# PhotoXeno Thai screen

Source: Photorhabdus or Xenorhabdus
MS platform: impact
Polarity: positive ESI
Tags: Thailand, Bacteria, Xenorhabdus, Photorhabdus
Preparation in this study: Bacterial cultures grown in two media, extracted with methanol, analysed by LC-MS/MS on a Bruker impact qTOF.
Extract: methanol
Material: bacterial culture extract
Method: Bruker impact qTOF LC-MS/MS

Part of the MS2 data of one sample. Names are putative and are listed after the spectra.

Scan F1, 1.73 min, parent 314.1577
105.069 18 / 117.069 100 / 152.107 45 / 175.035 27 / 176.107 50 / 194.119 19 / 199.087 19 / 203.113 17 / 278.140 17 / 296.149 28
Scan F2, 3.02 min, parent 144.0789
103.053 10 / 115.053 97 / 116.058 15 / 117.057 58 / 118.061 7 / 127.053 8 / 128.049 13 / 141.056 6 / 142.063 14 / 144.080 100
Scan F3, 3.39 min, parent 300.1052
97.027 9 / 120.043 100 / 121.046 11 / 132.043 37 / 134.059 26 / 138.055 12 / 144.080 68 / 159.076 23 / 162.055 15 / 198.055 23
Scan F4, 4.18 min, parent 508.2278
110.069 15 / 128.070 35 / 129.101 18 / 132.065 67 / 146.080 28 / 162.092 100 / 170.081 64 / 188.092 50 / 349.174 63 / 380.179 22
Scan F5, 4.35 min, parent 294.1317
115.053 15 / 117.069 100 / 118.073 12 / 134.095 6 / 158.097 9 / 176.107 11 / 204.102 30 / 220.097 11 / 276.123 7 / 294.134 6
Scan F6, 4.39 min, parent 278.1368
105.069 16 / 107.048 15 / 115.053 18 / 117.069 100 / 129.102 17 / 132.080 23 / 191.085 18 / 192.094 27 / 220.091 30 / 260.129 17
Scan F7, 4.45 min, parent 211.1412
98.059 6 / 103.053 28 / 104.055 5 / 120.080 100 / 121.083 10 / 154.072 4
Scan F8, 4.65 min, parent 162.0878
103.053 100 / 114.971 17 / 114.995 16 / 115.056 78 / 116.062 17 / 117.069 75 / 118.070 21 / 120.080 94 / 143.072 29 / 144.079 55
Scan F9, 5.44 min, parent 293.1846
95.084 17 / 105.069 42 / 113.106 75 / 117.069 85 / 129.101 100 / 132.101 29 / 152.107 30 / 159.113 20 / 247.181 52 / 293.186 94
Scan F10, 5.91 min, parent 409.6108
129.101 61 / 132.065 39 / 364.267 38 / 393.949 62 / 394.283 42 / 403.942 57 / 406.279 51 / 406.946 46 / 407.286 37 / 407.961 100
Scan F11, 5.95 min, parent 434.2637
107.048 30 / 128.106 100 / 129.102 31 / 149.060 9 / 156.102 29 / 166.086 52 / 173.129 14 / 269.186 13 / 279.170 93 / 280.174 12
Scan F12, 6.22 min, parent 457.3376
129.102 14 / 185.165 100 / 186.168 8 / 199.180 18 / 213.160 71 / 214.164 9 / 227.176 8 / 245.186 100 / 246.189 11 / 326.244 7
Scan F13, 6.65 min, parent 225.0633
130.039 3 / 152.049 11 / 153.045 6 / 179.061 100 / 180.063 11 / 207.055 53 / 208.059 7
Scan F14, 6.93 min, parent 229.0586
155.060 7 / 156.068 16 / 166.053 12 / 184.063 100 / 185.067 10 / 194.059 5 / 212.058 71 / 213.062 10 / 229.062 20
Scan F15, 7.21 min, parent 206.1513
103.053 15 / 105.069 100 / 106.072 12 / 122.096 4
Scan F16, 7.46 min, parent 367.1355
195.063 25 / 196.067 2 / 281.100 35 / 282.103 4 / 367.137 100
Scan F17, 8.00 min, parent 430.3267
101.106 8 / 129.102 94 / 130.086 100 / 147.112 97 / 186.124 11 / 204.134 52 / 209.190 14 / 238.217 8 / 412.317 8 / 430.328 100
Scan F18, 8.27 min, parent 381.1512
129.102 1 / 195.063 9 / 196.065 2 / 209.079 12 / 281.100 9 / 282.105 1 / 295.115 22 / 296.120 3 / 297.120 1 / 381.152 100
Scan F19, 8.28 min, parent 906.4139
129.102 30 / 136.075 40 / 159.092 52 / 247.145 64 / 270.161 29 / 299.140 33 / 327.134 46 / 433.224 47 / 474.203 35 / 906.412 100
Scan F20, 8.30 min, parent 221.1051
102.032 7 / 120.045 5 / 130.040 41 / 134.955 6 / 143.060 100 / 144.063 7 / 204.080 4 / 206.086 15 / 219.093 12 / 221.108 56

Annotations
F1 (314.1577): Ion C15H24NO6+, likely [M+H]+ of C15H23NO6; structure open.
Chance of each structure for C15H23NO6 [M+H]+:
  OCC(Cc1ccccc1)NC1OC(CO)C(O)C(O)C1O (in silico) (0.10)
  none of these (0.90)
Peak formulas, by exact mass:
  105.069 = C8H9+
  117.069 = C9H9+
  152.107 = C9H14NO+
  176.107 = C11H14NO+
  278.140 = C15H20NO4+
  296.149 = C15H22NO5+
F2 (144.0789): Ion formula C10H10N+; adduct and structure open. Likely class: Indoles and derivatives.
Peak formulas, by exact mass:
  103.053 = C8H7+
  115.053 = C9H7+
  127.053 = C10H7+
  128.049 = C9H6N+
F3 (300.1052): Ion C13H18NO7+, likely [M+H]+ of C13H17NO7; structure open. Estimated probability 0.95.
Chance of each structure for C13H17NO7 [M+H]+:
  O=C(O)c1ccccc1NC1OC(CO)C(O)C(O)C1O (0.41)
  2-[(3,4,5,6-tetrahydroxy-2-oxohexyl)amino]benzoic acid, O=C(O)c1ccccc1NCC(=O)C(O)C(O)C(O)CO (0.14)
  none of these (0.45)
Peak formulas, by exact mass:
  97.027 = C5H5O2+
  120.043 = C7H6NO+
  132.043 = C8H6NO+
  134.059 = C8H8NO+
  138.055 = C7H8NO2+
  162.055 = C9H8NO2+
  198.055 = C12H8NO2+
F4 (508.2278): Unknown.
F5 (294.1317): Ion formula C15H20NO5+; adduct and structure open. Estimated probability 0.93.
Peak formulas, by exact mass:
  115.053 = C9H7+
  117.069 = C9H9+
  134.095 = C9H12N+
  158.097 = C11H12N+
  176.107 = C11H14NO+
  204.102 = C12H14NO2+
  220.097 = C12H14NO3+
  276.123 = C15H18NO4+
  294.134 = precursor
F6 (278.1368): Ion formula C15H20NO4+; adduct and structure open.
Peak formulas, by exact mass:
  105.069 = C8H9+
  107.048 = C7H7O+
  115.053 = C9H7+
  117.069 = C9H9+
  132.080 = C9H10N+
  260.129 = C15H18NO3+
F7 (211.1412): Ion formula C11H19N2O2+; adduct and structure open.
Peak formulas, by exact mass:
  98.059 = C5H8NO+
  103.053 = C8H7+
  120.080 = C8H10N+
F8 (162.0878): Unknown.
F9 (293.1846): Tentative composition C16H25N2O3+.
Peak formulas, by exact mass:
  95.084 = C7H11+
  105.069 = C8H9+
  113.106 = C6H13N2+
  117.069 = C9H9+
  132.101 = C6H14NO2+
  152.107 = C9H14NO+
  159.113 = C7H15N2O2+
  247.181 = C15H23N2O+
  293.186 = precursor
F10 (409.6108): Not annotated.
F11 (434.2637): Ion C23H36N3O5+, likely [M+H]+ of C23H35N3O5; structure open. Likely class: Carboxylic acids and derivatives. Estimated probability 0.97.
Chance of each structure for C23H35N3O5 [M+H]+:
  CC(=O)NC(CC(C)C)C(=O)NC(CC(C)C)C(=O)NC(C=O)Cc1ccc(O)cc1 (in silico) (0.13)
  none of these (0.87)
Peak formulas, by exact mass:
  107.048 = C7H7O+
  128.106 = C7H14NO+
  149.060 = C9H9O2+
  156.102 = C8H14NO2+
  166.086 = C9H12NO2+
  173.129 = C8H17N2O2+
F12 (457.3376): Ion C23H45N4O5+, likely [M+H]+ of C23H44N4O5; structure open. Estimated probability 0.99.
Peak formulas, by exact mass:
  185.165 = C10H21N2O+
  199.180 = C11H23N2O+
F13 (225.0633): Best structure, with high confidence: phenazine-1-carboxylic acid, O=C(O)c1cccc2nc3ccccc3nc12 (C13H8N2O2, [M+H]+). Estimated probability 0.96.
Chance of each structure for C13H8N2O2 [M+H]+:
  phenazine-1-carboxylic acid, O=C(O)c1cccc2nc3ccccc3nc12 (0.96)
  none of these (0.04)
Peak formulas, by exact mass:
  152.049 = C11H6N+
  179.061 = C12H7N2+
  207.055 = C13H7N2O+
F14 (229.0586): Ion C12H9N2O3+, likely [M+H]+ of C12H8N2O3; structure open. Likely class: Diazanaphthalenes.
Chance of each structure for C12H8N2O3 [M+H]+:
  1,6-dihydroxyphenazin-5-ium-5-olate, [O-][n+]1c2cccc(O)c2nc2cccc(O)c21 (0.26)
  3,6-dihydroxyphenazin-5-ium-5-olate, [O-][n+]1c2cc(O)ccc2nc2cccc(O)c21 (0.12)
  none of these (0.62)
Peak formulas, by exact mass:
  155.060 = C10H7N2+
  229.062 = precursor
F15 (206.1513): Ion formula C13H20NO+; adduct and structure open. Estimated probability 1.00.
Peak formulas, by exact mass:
  103.053 = C8H7+
  105.069 = C8H9+
F16 (367.1355): Ion formula C16H24NaO8+; adduct and structure open. Estimated probability 0.97.
F17 (430.3267): Ion C22H44N3O5+, likely [M+H]+ of C22H43N3O5; structure open. Likely class: Polypeptides. Estimated probability 1.00.
Chance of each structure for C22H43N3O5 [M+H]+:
  CCCCCCCCCCCC(O)CC(=O)NCC(=O)NC(CCCCN)C(=O)O (in silico) (0.22)
  none of these (0.78)
Peak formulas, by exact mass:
  101.106 = C5H13N2+
  130.086 = C6H12NO2+
  147.112 = C6H15N2O2+
  209.190 = C14H25O+
  238.217 = C15H28NO+
  412.317 = C22H42N3O4+
  430.328 = precursor
F18 (381.1512): Ion C17H26NaO8+, likely [M+Na]+ of C17H26O8; structure open.
Chance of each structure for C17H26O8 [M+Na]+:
  CC1CCC(=O)OC(C)CC(=O)OC(C)CC(=O)OC(C)CC(=O)O1 (in silico) (0.15)
  CCC1CC(=O)OC(C)CC(=O)OC(C)CC(=O)OC(C)CC(=O)O1 (in silico) (0.05)
  none of these (0.80)
F19 (906.4139): Ion C52H56N7O8+, likely [M+H]+ of C52H55N7O8; structure open. Likely class: Carboxylic acids and derivatives. Estimated probability 0.93.
Peak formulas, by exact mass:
  136.075 = C8H10NO+
  159.092 = C10H11N2+
  270.161 = C16H20N3O+
  906.412 = precursor
F20 (221.1051): Ion C15H13N2+, likely [M+H]+ of C15H12N2; structure open. Likely class: Diazanaphthalenes. Estimated probability 0.97.
Chance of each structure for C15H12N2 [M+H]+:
  2-methyl-3-phenylquinoxaline, Cc1nc2ccccc2nc1-c1ccccc1 (0.37)
  none of these (0.63)
Peak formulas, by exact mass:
  102.032 = C7H4N+
  143.060 = C9H7N2+
  204.080 = C15H10N+
  221.108 = precursor
